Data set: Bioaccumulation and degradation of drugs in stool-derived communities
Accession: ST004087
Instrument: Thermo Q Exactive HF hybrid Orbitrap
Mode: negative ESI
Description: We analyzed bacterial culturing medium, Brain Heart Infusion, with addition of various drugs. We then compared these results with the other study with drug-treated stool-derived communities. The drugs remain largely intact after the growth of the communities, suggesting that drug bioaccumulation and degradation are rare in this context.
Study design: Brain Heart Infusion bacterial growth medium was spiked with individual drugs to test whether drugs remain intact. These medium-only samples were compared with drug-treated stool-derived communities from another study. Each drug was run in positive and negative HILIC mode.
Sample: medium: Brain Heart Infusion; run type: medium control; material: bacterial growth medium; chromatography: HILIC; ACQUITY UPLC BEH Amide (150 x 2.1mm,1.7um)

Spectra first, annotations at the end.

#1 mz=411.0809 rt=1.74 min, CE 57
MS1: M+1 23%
mass=411.079;height=0.323 C18H16N2NaO8- precursor|mass=194.046;height=1.000 C9H8NO4-|mass=150.055;height=0.597 C8H8NO2-|mass=148.040;height=0.209 C8H6NO2-|mass=133.999;height=0.182
mass=112.122;height=0.165|mass=103.996;height=0.182|mass=93.034;height=0.265 C6H5O-
#2 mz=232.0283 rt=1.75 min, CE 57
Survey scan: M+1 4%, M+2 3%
mass=232.028;height=0.826 C8H10NO5S- precursor|mass=187.942;height=0.050|mass=175.941;height=0.029|mass=152.071;height=1.000 C8H10NO2- loss of SO3|mass=152.037;height=0.023
mass=137.024;height=0.021|mass=122.036;height=0.172|mass=116.928;height=0.022|mass=115.920;height=0.045|mass=99.925;height=0.078
mass=80.964;height=0.026|mass=79.957;height=0.205
#3 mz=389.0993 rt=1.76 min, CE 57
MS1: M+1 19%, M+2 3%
mass=295.703;height=0.073|mass=194.046;height=1.000 C9H8NO4-|mass=150.055;height=0.563 C8H8NO2-|mass=100.003;height=0.282 C3H2NO3-|mass=93.034;height=0.622 C6H5O-
mass=76.076;height=0.076
#4 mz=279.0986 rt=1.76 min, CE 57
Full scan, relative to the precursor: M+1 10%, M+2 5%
mass=279.099;height=0.663 C13H15N2O5- precursor|mass=261.089;height=0.150 C13H13N2O4- loss of H2O|mass=177.103;height=0.082 C10H13N2O-|mass=167.047;height=0.027|mass=164.051;height=0.030
mass=159.093;height=0.110 C10H11N2-|mass=145.061;height=0.123 C5H9N2O3-|mass=128.034;height=0.045 C5H6NO3-|mass=93.034;height=1.000 C6H5O-|mass=92.050;height=0.277 C6H6N-
mass=74.024;height=0.038|mass=65.039;height=0.037
#5 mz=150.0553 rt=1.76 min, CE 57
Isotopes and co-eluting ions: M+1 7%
mass=150.055;height=0.769 C8H8NO2- precursor|mass=93.034;height=1.000 C6H5O- loss of C2H3NO|mass=65.039;height=0.032
#6 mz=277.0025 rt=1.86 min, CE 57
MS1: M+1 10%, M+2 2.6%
mass=197.045;height=1.000 C9H9O5- loss of SO3|mass=182.022;height=0.853|mass=166.999;height=0.221|mass=136.155;height=0.127|mass=123.008;height=0.429
mass=104.938;height=0.121|mass=96.959;height=0.271 HO4S-|mass=95.013;height=0.477 C5H3O2-|mass=79.956;height=0.181
#7 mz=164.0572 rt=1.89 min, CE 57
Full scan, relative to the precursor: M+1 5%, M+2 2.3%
mass=164.057;height=1.000 C6H6N5O- precursor|mass=149.034;height=0.098|mass=147.030;height=0.078|mass=140.990;height=0.013|mass=140.046;height=0.023
mass=121.051;height=0.152 C5H5N4- loss of HNCO|mass=106.028;height=0.431|mass=73.058;height=0.011|mass=67.978;height=0.012|mass=66.009;height=0.030
#8 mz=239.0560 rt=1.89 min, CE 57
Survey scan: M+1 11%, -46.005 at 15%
mass=239.056;height=0.091 C11H11O6- precursor|mass=179.033;height=0.099 C9H7O4- loss of C2H4O2|mass=177.056;height=0.083 C10H9O3- loss of CH2O3|mass=160.892;height=0.061|mass=145.061;height=0.105
mass=135.044;height=1.000 C8H7O2-|mass=133.065;height=0.146 C9H9O-

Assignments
1 (411.0809): The ion is C18H16N2NaO8-. Another ion of the same compound would help confirm this.
2 (232.0283): C8H10NO5S-; most likely C8H11NO5S as [M-H]-. No structure assigned.
Possible structures for C8H11NO5S [M-H]- (probability): 10% dopamine 4-O-sulfate, NCCc1ccc(OS(=O)(=O)O)c(O)c1; 8% dopamine 3-O-sulfate, NCCc1ccc(O)c(OS(=O)(=O)O)c1; 82% other
3 (389.0993): The ion is C18H17N2O8-.
4 (279.0986): C13H15N2O5-; most likely C13H16N2O5 as [M-H]-. No structure assigned. Estimated probability 0.99.
Possible structures for C13H16N2O5 [M-H]- (probability): 22% 5-amino-5-oxo-2-[(2-phenoxyacetyl)amino]pentanoic acid, NC(=O)CCC(NC(=O)COc1ccccc1)C(=O)O (in silico); 78% other
5 (150.0553): The ion is C8H8NO2-. Estimated probability 0.98.
6 (277.0025): C9H9O8S-; most likely C9H10O8S as [M-H]-. No structure assigned. Class: Benzene and substituted derivatives.
Possible structures for C9H10O8S [M-H]- (probability): 7% Syringic acid sulfate, COc1cc(C(=O)O)cc(OC)c1OS(=O)(=O)O; 4% methyl 3-hydroxy-5-methoxy-4-sulfooxybenzoate, COC(=O)c1cc(O)c(OS(=O)(=O)O)c(OC)c1; 89% other
7 (164.0572): C6H6N5O-; most likely C6H7N5O as [M-H]-. No structure assigned. Class: Imidazopyrimidines. Estimated probability 0.97.
Possible structures for C6H7N5O [M-H]- (probability): 49% 7-MeG, Cn1cnc2nc(N)nc(O)c21; 6% 9-Methylguanine, Cn1cnc2c(O)nc(N)nc21; 4% 3-Methyl-guanine, Cn1c(N)nc(=O)c2[nH]cnc21; 41% other
8 (239.0560): The ion is C11H11O6-.
